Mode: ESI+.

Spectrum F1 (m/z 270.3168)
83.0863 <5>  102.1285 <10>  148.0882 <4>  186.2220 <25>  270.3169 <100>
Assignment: Composition C18H40N+; not identified further. It comes off at 10.2 min.
Peak formulas, by exact mass: 83.0863 C6H11+; 102.1285 C6H16N+; 186.2220 C12H28N+ (loss of C6H12); 270.3169 C18H40N+ (precursor)

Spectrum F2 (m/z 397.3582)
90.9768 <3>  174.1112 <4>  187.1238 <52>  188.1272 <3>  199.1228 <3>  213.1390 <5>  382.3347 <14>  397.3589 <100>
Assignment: Level 4: C27H45N2+. It comes off at 10.7 min.
Peak formulas, by exact mass: 187.1238 C12H15N2+; 199.1228 C13H15N2+; 213.1390 C14H17N2+; 382.3347 C26H42N2+•; 397.3589 C27H45N2+ (precursor)

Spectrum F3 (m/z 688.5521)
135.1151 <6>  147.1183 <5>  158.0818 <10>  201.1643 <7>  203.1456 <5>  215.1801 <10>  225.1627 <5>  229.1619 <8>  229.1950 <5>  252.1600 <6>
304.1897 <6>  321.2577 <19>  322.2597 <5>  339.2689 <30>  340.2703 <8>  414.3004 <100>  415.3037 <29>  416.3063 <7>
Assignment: Likely formula C42H73NO6 ([M+H]+, ion C42H74NO6+). Class: Steroids and steroid derivatives. It comes off at 10.2 min.
Ranked candidates for C42H73NO6 [M+H]+: CCCCCCCCCCCCCCCC(=O)OC1CCC2(C)C(CCC3C2CC(O)C2(C)C(C(C)CCC(=O)NCC(=O)O)CCC32)C1 0.45; other 0.55
Peak formulas, by exact mass: 158.0818 C7H12NO3+; 201.1643 C15H21+; 215.1801 C16H23+; 229.1950 C17H25+; 252.1600 C14H22NO3+; 321.2577 C24H33+; 339.2689 C24H35O+; 414.3004 C26H40NO3+

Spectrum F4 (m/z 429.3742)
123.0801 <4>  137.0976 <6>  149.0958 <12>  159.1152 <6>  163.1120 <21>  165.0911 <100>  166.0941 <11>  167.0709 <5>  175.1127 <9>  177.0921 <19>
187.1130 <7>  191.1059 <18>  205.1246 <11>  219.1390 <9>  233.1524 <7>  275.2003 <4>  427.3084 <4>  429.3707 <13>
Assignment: Composition C29H49O2+; not identified further. It comes off at 9.8 min.
Ranked candidates: Cc1c(C)c2c(c(C)c1O)C=CC(C)(CCCC(C)CCCC(C)CCCC(C)C)O2 as [M+H]+ 0.12; Tocopherylquinone, CC1=C(C)C(=O)C(CCC(C)(O)CCCC(C)CCCC(C)CCCC(C)C)=C(C)C1=O as [M+H-H2O]+ 0.09; Cc1c(C)c2c(c(C)c1O)CCC(C)(CCCC(C)CCCC(C)CCCC(C)(C)O)O2 as [M+H-H2O]+ 0.04; 13-hydroxy-alpha-tocopherol, Cc1c(C)c2c(c(C)c1O)CCC(C)(CCCC(C)CCCC(C)CCCC(C)CO)O2 as [M+H-H2O]+ 0.03; other 0.72
Peak formulas, by exact mass: 123.0801 C8H11O+; 149.0958 C10H13O+; 163.1120 C11H15O+; 165.0911 C10H13O2+; 175.1127 C12H15O+; 177.0921 C11H13O2+; 187.1130 C13H15O+; 219.1390 C14H19O2+; 275.2003 C18H27O2+; 429.3707 C29H49O2+ (precursor)

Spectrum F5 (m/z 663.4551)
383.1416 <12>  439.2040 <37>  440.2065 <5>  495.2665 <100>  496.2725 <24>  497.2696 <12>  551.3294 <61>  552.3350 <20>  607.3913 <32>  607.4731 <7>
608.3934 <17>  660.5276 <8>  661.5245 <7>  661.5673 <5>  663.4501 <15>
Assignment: [M+H]+, C42H63O4P, CC(C)(C)c1ccc(OP(=O)(Oc2ccc(C(C)(C)C)cc2C(C)(C)C)Oc2ccc(C(C)(C)C)cc2C(C)(C)C)c(C(C)(C)C)c1, Tris(2,4-di-tert-butylphenyl)phosphate [level 2]. It comes off at 10.9 min.
Peak formulas, by exact mass: 383.1416 C22H24O4P+; 439.2040 C26H32O4P+; 495.2665 C30H40O4P+; 551.3294 C34H48O4P+; 607.3913 C38H56O4P+ (loss of C4H8); 663.4501 C42H64O4P+ (precursor)

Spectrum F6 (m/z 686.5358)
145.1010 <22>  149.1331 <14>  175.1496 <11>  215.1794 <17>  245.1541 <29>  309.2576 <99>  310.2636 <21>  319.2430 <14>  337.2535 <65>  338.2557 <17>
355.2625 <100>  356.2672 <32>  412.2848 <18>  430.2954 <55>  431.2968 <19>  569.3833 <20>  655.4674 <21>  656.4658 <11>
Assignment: Likely formula C42H71NO6 ([M+H]+, ion C42H72NO6+). It comes off at 9.9 min.
Ranked candidates for C42H71NO6 [M+H]+: CCCCCCCCCCCCCCCC(=O)OC1CCC2(C)C(CCC3C2CC(=O)C2(C)C(C(C)CCC(=O)NCC(=O)O)CCC32)C1 (in silico) 0.18; other 0.82
Peak formulas, by exact mass: 145.1010 C11H13+; 149.1331 C11H17+; 175.1496 C13H19+; 215.1794 C16H23+; 245.1541 C16H21O2+; 309.2576 C23H33+; 319.2430 C24H31+; 337.2535 C24H33O+; 355.2625 C24H35O2+; 412.2848 C26H38NO3+; 430.2954 C26H40NO4+

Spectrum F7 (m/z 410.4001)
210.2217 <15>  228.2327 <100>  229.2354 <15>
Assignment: Composition C26H52NO2+; not identified further. Class: Fatty Acyls. It comes off at 9.5 min.
Peak formulas, by exact mass: 210.2217 C14H28N+; 228.2327 C14H30NO+

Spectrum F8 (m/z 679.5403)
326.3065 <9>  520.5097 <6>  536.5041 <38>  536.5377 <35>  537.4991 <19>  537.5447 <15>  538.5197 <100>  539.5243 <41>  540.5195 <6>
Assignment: [M+H]+ of PE-Cer 34:0;O3, C36H75N2O7P. It comes off at 9.3 min.
Peak formulas, by exact mass: 326.3065 C20H40NO2+; 520.5097 C34H66NO2+; 536.5041 C34H66NO3+; 537.4991 C33H65N2O3+; 538.5197 C34H68NO3+

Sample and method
Species: Homo sapiens
MS platform: maXis
Preparation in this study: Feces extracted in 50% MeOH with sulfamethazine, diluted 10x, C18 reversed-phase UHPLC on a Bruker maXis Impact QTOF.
Run details: extract: 50% methanol; treatment: with buffer; clinical group: HIV infection with opioid and methamphetamine addiction; material: feces; method: C18 RP-UHPLC, Bruker maXis Impact
Study: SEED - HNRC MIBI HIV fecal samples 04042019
